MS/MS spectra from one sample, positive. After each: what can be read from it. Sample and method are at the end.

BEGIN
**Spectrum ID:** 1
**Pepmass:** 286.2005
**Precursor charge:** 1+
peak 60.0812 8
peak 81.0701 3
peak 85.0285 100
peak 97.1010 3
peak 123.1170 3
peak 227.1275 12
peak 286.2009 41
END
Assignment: [M+H]+ of CAR 8:1, C15H27NO4 (rule-based lipid annotation). It comes off at 202 s.
Peak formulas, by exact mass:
- 60.0812 C3H10N+
- 85.0285 C4H5O2+
- 227.1275 C12H19O4+ (C3H9N lost)
- 286.2009 C15H28NO4+ (precursor)

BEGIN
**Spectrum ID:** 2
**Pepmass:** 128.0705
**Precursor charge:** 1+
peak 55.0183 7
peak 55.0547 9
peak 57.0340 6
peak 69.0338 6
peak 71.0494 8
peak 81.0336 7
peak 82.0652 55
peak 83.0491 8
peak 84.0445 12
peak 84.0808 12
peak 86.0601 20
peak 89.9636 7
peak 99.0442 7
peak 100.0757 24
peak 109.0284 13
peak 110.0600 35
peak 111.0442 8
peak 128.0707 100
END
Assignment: Composition C6H10NO2+; not identified further. (p = 1.00). It comes off at 194 s.
Peak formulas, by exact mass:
- 55.0183 C3H3O+ (C3H7NO lost)
- 55.0547 C4H7+ (C2H3NO2 lost)
- 57.0340 C3H5O+ (C3H5NO lost)
- 69.0338 C4H5O+ (C2H5NO lost)
- 71.0494 C4H7O+ (C2H3NO lost)
- 81.0336 C5H5O+ (CH5NO lost)
- 82.0652 C5H8N+ (CH2O2 lost)
- 83.0491 C5H7O+ (CH3NO lost)
- 84.0445 C4H6NO+ (C2H4O lost)
- 84.0808 C5H10N+ (CO2 lost)
- 86.0601 C4H8NO+ (C2H2O lost)
- 99.0442 C5H7O2+ (CH3N lost)
- 100.0757 C5H10NO+ (CO lost)
- 110.0600 C6H8NO+ (H2O lost)
- 111.0442 C6H7O2+ (NH3 lost)
- 128.0707 C6H10NO2+ (precursor)

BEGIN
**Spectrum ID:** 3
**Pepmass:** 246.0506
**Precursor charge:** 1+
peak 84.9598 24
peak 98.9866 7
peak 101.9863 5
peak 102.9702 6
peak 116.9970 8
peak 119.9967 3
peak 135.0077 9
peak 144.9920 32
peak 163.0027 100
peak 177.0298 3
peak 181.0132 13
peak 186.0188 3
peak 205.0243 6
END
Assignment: No annotation. It comes off at 251 s.

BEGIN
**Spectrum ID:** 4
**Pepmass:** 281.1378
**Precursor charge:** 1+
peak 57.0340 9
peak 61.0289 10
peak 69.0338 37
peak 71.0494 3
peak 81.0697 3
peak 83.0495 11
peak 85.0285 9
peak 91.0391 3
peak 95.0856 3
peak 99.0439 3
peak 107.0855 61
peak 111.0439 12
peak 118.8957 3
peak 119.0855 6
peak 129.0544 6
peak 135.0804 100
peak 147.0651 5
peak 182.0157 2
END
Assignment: Composition C15H21O5+; not identified further. (p = 1.00). It comes off at 328 s.
Ranked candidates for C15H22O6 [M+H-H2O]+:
- Cc1ccc(C2OC(CO)C(O)C(C(O)CO)O2)cc1C 0.27
- Cc1ccc(C2OCC(O)C(C(O)C(O)CO)O2)cc1C 0.09
- Cc1ccc(C2OCC(O)C(C(O)C(O)CO)O2)c(C)c1 0.07
- something else 0.57
Peak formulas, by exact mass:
- 57.0340 C3H5O+
- 61.0289 C2H5O2+
- 69.0338 C4H5O+
- 83.0495 C5H7O+ (C10H14O4 lost)
- 85.0285 C4H5O2+ (C11H16O3 lost)
- 107.0855 C8H11+ (C7H10O5 lost)
- 111.0439 C6H7O2+ (C9H14O3 lost)
- 119.0855 C9H11+ (C6H10O5 lost)
- 129.0544 C6H9O3+ (C9H12O2 lost)
- 135.0804 C9H11O+ (C6H10O4 lost)
- 147.0651 C6H11O4+ (C9H10O lost)

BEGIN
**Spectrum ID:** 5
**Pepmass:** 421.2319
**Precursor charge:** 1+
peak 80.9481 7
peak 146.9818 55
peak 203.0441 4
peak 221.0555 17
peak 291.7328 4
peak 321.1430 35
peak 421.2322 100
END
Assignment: Likely formula C18H39O7P ([M+Na]+, ion C18H39NaO7P+). Class: Organic phosphoric acids and derivatives. (p = 1.00). It comes off at 385 s.
Ranked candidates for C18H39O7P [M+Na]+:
- Tri(butoxyethyl)phosphate, CCCCOCCOP(=O)(OCCOCCCC)OCCOCCCC 0.17
- something else 0.83
Peak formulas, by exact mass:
- 146.9818 C2H5NaO4P+
- 203.0441 C6H13NaO4P+
- 221.0555 C6H15NaO5P+
- 321.1430 C12H27NaO6P+ (C6H12O lost)
- 421.2322 C18H39NaO7P+ (precursor)

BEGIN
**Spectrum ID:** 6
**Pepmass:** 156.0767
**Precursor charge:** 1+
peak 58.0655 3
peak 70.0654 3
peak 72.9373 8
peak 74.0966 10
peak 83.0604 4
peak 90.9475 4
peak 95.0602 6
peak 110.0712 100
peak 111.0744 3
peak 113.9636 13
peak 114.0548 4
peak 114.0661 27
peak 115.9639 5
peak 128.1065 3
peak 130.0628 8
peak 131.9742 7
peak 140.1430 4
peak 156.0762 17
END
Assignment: Likely formula C6H9N3O2 ([M+H]+, ion C6H10N3O2+). (p = 0.94). It comes off at 14 s.
Ranked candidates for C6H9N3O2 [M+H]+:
- histidine, NC(Cc1c[nH]cn1)C(=O)O 0.34
- Cc1ncc(N)n1CC(=O)O (in silico) 0.03
- something else 0.63
Peak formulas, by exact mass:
- 83.0604 C4H7N2+ (C2H3NO2 lost)
- 95.0602 C5H7N2+ (CH3NO2 lost)
- 110.0712 C5H8N3+ (CH2O2 lost)
- 114.0548 C5H8NO2+ (CH2N2 lost)
- 114.0661 C4H8N3O+ (C2H2O lost)
- 156.0762 C6H10N3O2+ (precursor)

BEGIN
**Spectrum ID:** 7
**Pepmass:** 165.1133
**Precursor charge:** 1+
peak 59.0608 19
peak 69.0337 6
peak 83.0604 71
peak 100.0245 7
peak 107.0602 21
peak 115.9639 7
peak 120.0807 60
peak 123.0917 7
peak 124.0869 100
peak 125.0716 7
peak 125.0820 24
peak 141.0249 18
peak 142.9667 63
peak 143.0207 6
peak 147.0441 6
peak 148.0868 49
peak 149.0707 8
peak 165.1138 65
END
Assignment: Composition C8H13N4+; not identified further. (p = 0.94). It comes off at 405 s.
Peak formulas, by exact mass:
- 59.0608 C2H7N2+ (C6H6N2 lost)
- 83.0604 C4H7N2+ (C4H6N2 lost)
- 107.0602 C6H7N2+ (C2H6N2 lost)
- 123.0917 C7H11N2+ (CH2N2 lost)
- 124.0869 C6H10N3+ (C2H3N lost)
- 125.0820 C5H9N4+ (C3H4 lost)
- 148.0868 C8H10N3+ (NH3 lost)
- 165.1138 C8H13N4+ (precursor)

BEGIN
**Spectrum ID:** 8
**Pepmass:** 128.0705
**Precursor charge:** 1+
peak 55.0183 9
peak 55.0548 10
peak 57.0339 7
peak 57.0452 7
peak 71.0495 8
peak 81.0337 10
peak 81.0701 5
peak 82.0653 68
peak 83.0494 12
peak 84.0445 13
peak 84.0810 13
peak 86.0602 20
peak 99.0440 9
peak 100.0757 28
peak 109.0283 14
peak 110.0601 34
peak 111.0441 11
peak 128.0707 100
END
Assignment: Composition C6H10NO2+; not identified further. (p = 1.00). It comes off at 158 s.
Peak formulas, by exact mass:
- 55.0183 C3H3O+ (C3H7NO lost)
- 55.0548 C4H7+ (C2H3NO2 lost)
- 57.0339 C3H5O+ (C3H5NO lost)
- 71.0495 C4H7O+ (C2H3NO lost)
- 81.0337 C5H5O+ (CH5NO lost)
- 82.0653 C5H8N+ (CH2O2 lost)
- 83.0494 C5H7O+ (CH3NO lost)
- 84.0445 C4H6NO+ (C2H4O lost)
- 84.0810 C5H10N+ (CO2 lost)
- 86.0602 C4H8NO+ (C2H2O lost)
- 99.0440 C5H7O2+ (CH3N lost)
- 100.0757 C5H10NO+ (CO lost)
- 110.0601 C6H8NO+ (H2O lost)
- 111.0441 C6H7O2+ (NH3 lost)
- 128.0707 C6H10NO2+ (precursor)

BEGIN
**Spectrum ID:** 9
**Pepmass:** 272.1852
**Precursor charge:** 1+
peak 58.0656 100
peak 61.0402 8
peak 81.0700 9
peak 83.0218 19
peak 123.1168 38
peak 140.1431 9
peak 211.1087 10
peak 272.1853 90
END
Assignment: Likely formula C14H25NO4 ([M+H]+, ion C14H26NO4+). Class: Fatty Acyls. (p = 0.95). It comes off at 125 s.
Ranked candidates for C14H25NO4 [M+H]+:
- COC(=O)CCC(=O)OC1CC(C)(C)NC(C)(C)C1 0.25
- CC1(C)CC(OC(=O)CCCC(=O)O)CC(C)(C)N1 0.23
- CC(CC(=O)OC1CC(C)(C)NC(C)(C)C1)C(=O)O 0.04
- something else 0.48
Peak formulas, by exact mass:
- 58.0656 C3H8N+
- 81.0700 C6H9+ (C8H17NO4 lost)
- 123.1168 C9H15+ (C5H11NO4 lost)
- 140.1431 C9H18N+ (C5H8O4 lost)
- 272.1853 C14H26NO4+ (precursor)

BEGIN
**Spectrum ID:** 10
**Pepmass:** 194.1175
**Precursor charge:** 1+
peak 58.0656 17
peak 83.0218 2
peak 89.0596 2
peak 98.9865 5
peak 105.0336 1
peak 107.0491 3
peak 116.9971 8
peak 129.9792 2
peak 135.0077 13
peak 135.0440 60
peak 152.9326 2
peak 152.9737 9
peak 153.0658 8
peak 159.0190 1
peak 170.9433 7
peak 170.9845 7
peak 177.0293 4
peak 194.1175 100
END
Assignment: Likely formula C11H15NO2 ([M+H]+, ion C11H16NO2+). (p = 0.93). It comes off at 307 s.
Ranked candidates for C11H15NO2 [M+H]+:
- Butyl 4-aminobenzoate, CCCCOC(=O)c1ccc(N)cc1 0.11
- 1,3-Benzodioxolylbutanamine, CCC(N)Cc1ccc2c(c1)OCO2 0.06
- something else 0.83
Peak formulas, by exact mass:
- 58.0656 C3H8N+ (C8H8O2 lost)
- 107.0491 C7H7O+ (C4H9NO lost)
- 135.0440 C8H7O2+ (C3H9N lost)
- 194.1175 C11H16NO2+ (precursor)

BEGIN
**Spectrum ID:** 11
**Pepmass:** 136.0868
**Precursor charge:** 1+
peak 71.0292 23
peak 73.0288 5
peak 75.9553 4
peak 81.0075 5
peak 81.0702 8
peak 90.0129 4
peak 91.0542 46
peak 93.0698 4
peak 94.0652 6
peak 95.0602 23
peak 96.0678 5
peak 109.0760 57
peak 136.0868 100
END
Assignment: Composition C7H10N3+; not identified further. (p = 1.00). It comes off at 403 s.
Peak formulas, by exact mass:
- 81.0702 C6H9+ (CHN3 lost)
- 94.0652 C6H8N+ (CH2N2 lost)
- 95.0602 C5H7N2+ (C2H3N lost)
- 109.0760 C6H9N2+ (HCN lost)
- 136.0868 C7H10N3+ (precursor)

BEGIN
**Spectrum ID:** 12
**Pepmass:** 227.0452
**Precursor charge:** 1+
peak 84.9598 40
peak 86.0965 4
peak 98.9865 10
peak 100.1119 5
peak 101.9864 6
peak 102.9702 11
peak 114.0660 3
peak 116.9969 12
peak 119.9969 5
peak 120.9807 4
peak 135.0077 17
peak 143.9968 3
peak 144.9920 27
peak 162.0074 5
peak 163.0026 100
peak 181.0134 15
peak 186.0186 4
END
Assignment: No annotation. It comes off at 228 s.

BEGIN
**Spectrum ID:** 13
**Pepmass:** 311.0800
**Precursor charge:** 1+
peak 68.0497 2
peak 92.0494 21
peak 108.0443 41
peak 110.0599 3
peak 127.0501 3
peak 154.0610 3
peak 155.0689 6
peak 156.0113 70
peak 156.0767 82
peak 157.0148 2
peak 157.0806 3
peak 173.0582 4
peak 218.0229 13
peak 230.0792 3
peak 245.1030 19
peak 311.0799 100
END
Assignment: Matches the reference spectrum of Sulfadimethoxine. Formula C12H14N4O4S, ion [M+H]+, structure COc1cc(NS(=O)(=O)c2ccc(N)cc2)nc(OC)n1. Could also be Sulfadoxine (COc1ncnc(NS(=O)(=O)c2ccc(N)cc2)c1OC). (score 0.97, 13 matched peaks). It comes off at 215 s.
Peak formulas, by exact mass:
- 92.0494 C6H6N+
- 108.0443 C6H6NO+
- 110.0599 C6H8NO+
- 127.0501 C5H7N2O2+ (C7H8N2O2S lost)
- 154.0610 C6H8N3O2+ (C6H7NO2S lost)
- 156.0113 C6H6NO2S+ (C6H9N3O2 lost)
- 156.0767 C6H10N3O2+ (C6H5NO2S lost)
- 218.0229 C6H8N3O4S+ (C6H7N lost)
- 245.1030 C12H13N4O2+ (H2O2S lost)
- 311.0799 C12H15N4O4S+ (precursor)

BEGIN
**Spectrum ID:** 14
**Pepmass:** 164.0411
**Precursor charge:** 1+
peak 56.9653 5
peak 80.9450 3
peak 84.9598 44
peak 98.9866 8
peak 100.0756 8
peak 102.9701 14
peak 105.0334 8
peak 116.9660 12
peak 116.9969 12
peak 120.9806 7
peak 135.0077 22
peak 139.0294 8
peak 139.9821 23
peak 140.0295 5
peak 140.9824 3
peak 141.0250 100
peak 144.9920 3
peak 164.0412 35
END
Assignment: Unassigned. It comes off at 157 s.

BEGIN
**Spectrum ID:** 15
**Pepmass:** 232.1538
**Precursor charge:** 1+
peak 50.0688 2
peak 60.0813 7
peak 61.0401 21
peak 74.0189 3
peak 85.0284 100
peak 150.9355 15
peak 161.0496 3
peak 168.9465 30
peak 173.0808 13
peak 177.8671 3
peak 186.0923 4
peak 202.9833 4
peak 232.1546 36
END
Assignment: acylcarnitine; CAR 4:0; C11H21NO4; [M+H]+. Branching and the place of the chain on the backbone are not determined. It comes off at 32 s.
Peak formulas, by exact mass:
- 60.0813 C3H10N+ (C8H12O4 lost)
- 85.0284 C4H5O2+ (C7H17NO2 lost)
- 173.0808 C8H13O4+ (C3H9N lost)
- 232.1546 C11H22NO4+ (precursor)

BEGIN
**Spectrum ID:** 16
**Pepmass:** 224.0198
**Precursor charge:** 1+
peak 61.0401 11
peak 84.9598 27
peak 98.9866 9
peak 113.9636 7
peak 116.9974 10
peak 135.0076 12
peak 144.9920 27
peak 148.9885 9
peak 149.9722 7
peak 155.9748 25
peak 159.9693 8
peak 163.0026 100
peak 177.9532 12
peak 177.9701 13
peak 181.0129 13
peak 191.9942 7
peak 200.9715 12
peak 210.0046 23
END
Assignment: Unknown. It comes off at 19 s.

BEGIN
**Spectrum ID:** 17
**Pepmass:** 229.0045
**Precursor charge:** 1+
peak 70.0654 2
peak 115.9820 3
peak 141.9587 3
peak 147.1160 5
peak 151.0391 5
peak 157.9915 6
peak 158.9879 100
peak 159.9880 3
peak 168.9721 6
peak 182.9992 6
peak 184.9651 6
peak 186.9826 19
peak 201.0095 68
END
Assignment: No confident match or formula. It comes off at 98 s.

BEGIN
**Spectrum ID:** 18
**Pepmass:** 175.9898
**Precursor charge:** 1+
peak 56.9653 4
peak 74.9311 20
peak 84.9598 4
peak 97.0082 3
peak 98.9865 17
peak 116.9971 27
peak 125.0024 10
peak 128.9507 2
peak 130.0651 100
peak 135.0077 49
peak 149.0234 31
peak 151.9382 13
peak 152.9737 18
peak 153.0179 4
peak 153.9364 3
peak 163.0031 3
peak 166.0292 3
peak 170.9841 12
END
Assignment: No confident match or formula. It comes off at 294 s.

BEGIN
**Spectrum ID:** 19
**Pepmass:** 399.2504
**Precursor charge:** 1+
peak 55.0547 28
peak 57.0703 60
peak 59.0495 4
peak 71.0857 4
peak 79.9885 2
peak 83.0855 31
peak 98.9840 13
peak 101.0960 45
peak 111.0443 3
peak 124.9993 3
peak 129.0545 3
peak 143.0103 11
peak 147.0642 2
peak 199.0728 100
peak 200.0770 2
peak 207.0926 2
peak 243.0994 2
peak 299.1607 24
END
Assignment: Best structure, with high confidence: Tri(butoxyethyl)phosphate, CCCCOCCOP(=O)(OCCOCCCC)OCCOCCCC (C18H39O7P, [M+H]+). Class: Organic phosphoric acids and derivatives. (p = 0.97). It comes off at 384 s.
Ranked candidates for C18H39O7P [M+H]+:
- Tri(butoxyethyl)phosphate, CCCCOCCOP(=O)(OCCOCCCC)OCCOCCCC 0.97
- something else 0.03
Peak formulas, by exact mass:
- 55.0547 C4H7+
- 57.0703 C4H9+
- 83.0855 C6H11+
- 98.9840 H4O4P+
- 101.0960 C6H13O+
- 143.0103 C2H8O5P+
- 199.0728 C6H16O5P+
- 299.1607 C12H28O6P+ (C6H12O lost)

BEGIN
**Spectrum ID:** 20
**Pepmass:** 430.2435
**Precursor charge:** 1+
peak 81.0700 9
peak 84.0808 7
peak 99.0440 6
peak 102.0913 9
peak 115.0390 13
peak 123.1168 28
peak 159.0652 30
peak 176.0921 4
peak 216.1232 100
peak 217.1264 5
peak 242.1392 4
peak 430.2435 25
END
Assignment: Composition C21H36NO8+; not identified further. Class: Carboxylic acids and derivatives. (p = 0.99). It comes off at 184 s.
Peak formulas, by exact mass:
- 81.0700 C6H9+
- 84.0808 C5H10N+
- 99.0440 C5H7O2+
- 102.0913 C5H12NO+
- 115.0390 C5H7O3+
- 123.1168 C9H15+
- 159.0652 C7H11O4+
- 216.1232 C10H18NO4+
- 242.1392 C12H20NO4+ (C9H16O4 lost)
- 430.2435 C21H36NO8+ (precursor)

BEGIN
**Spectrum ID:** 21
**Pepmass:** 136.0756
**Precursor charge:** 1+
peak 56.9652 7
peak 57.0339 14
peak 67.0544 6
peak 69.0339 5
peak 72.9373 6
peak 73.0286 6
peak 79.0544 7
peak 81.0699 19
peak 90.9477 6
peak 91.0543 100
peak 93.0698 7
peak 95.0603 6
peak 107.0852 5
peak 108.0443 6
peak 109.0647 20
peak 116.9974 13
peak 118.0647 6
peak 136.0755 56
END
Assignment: Composition C8H10NO+; not identified further. (p = 1.00). It comes off at 12 s.
Peak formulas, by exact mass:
- 57.0339 C3H5O+ (C5H5N lost)
- 67.0544 C5H7+ (C3H3NO lost)
- 69.0339 C4H5O+ (C4H5N lost)
- 79.0544 C6H7+ (C2H3NO lost)
- 81.0699 C6H9+ (C2HNO lost)
- 91.0543 C7H7+ (CH3NO lost)
- 93.0698 C7H9+ (HNCO lost)
- 108.0443 C6H6NO+ (C2H4 lost)
- 109.0647 C7H9O+ (HCN lost)
- 118.0647 C8H8N+ (H2O lost)
- 136.0755 C8H10NO+ (precursor)

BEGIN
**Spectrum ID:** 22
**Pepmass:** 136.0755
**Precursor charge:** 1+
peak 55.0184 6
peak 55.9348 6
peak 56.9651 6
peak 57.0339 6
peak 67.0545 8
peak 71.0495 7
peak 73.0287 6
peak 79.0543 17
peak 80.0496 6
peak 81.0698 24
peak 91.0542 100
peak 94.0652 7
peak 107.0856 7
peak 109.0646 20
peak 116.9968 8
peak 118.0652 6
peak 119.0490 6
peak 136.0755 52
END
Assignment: Composition C8H10NO+; not identified further. (p = 1.00). It comes off at 45 s.
Peak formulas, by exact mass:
- 55.0184 C3H3O+ (C5H7N lost)
- 57.0339 C3H5O+ (C5H5N lost)
- 67.0545 C5H7+ (C3H3NO lost)
- 71.0495 C4H7O+ (C4H3N lost)
- 79.0543 C6H7+ (C2H3NO lost)
- 80.0496 C5H6N+ (C3H4O lost)
- 81.0698 C6H9+ (C2HNO lost)
- 91.0542 C7H7+ (CH3NO lost)
- 94.0652 C6H8N+ (C2H2O lost)
- 109.0646 C7H9O+ (HCN lost)
- 118.0652 C8H8N+ (H2O lost)
- 119.0490 C8H7O+ (NH3 lost)
- 136.0755 C8H10NO+ (precursor)

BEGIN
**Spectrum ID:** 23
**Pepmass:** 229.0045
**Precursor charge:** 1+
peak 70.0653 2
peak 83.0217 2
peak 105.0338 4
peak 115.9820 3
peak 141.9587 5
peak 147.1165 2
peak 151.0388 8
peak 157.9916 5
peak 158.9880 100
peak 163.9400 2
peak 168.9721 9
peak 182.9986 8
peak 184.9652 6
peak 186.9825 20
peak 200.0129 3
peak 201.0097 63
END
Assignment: Unknown. It comes off at 38 s.

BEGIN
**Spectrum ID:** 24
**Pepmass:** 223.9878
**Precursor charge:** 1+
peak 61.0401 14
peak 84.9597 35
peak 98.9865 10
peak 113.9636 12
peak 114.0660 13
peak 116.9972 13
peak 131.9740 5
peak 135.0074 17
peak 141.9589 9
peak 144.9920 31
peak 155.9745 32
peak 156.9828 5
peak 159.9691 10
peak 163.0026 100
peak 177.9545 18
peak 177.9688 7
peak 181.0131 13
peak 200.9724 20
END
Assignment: Unknown. It comes off at 37 s.

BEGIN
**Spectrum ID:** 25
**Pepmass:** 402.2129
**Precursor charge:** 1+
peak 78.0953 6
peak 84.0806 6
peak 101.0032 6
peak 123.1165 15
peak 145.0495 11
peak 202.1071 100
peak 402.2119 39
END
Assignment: Likely formula C19H31NO8 ([M+H]+, ion C19H32NO8+). Class: Carboxylic acids and derivatives. (p = 0.96). It comes off at 111 s.
Ranked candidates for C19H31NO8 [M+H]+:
- CC1(C)CC(OC(=O)CCC(=O)O)CC(C)(C)N1CCOC(=O)CCC(=O)O (in silico) 0.22
- something else 0.78
Peak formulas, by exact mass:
- 84.0806 C5H10N+
- 123.1165 C9H15+
- 145.0495 C6H9O4+
- 202.1071 C9H16NO4+
- 402.2119 C19H32NO8+ (precursor)

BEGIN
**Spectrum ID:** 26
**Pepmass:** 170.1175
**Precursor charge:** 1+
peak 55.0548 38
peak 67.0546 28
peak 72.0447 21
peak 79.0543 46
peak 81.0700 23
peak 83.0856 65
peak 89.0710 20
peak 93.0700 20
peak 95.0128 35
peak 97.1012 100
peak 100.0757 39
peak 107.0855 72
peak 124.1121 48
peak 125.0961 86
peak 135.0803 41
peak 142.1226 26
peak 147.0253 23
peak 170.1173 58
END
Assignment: Composition C9H16NO2+; not identified further. (p = 1.00). It comes off at 151 s.
Peak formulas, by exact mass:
- 55.0548 C4H7+ (C5H9NO2 lost)
- 67.0546 C5H7+ (C4H9NO2 lost)
- 72.0447 C3H6NO+ (C6H10O lost)
- 79.0543 C6H7+ (C3H9NO2 lost)
- 81.0700 C6H9+ (C3H7NO2 lost)
- 83.0856 C6H11+ (C3H5NO2 lost)
- 93.0700 C7H9+ (C2H7NO2 lost)
- 97.1012 C7H13+ (C2H3NO2 lost)
- 100.0757 C5H10NO+ (C4H6O lost)
- 107.0855 C8H11+ (CH5NO2 lost)
- 124.1121 C8H14N+ (CH2O2 lost)
- 125.0961 C8H13O+ (CH3NO lost)
- 135.0803 C9H11O+ (H2O + NH3 lost)
- 142.1226 C8H16NO+ (CO lost)
- 170.1173 C9H16NO2+ (precursor)

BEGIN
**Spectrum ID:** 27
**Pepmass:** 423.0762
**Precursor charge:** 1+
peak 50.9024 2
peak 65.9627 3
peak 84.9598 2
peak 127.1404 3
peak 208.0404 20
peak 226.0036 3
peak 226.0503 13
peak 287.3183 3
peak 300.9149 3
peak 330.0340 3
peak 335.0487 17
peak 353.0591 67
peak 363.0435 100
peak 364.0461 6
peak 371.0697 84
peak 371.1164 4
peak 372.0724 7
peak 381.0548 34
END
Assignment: Unassigned. It comes off at 136 s.

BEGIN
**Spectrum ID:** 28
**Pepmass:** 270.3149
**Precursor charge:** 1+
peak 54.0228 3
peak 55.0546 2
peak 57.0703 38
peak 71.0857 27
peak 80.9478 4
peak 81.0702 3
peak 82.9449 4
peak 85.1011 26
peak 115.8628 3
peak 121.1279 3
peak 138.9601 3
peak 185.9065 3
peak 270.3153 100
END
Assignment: Composition C18H40N+; not identified further. Class: Organonitrogen compounds. (p = 1.00). It comes off at 411 s.
Peak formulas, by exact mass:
- 55.0546 C4H7+
- 57.0703 C4H9+
- 71.0857 C5H11+ (C13H29N lost)
- 85.1011 C6H13+ (C12H27N lost)
- 270.3153 C18H40N+ (precursor)

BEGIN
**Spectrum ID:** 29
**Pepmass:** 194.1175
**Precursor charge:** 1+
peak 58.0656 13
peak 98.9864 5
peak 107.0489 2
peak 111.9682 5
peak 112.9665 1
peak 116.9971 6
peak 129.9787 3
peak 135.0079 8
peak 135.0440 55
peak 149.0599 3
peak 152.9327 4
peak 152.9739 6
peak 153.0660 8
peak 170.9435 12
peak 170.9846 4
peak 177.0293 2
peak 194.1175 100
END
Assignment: Composition C11H16NO2+; not identified further. (p = 0.96). It comes off at 337 s.
Peak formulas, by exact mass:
- 58.0656 C3H8N+ (C8H8O2 lost)
- 107.0489 C7H7O+ (C4H9NO lost)
- 135.0440 C8H7O2+ (C3H9N lost)
- 149.0599 C9H9O2+ (C2H7N lost)
- 194.1175 C11H16NO2+ (precursor)

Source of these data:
Instrument: Q Exactive
Run type: blank
Method: C18 RP-UHPLC, positive mode, Q Exactive
Title: IIN - Seed Urine Data
Tags: Urine, Diabetes, Human
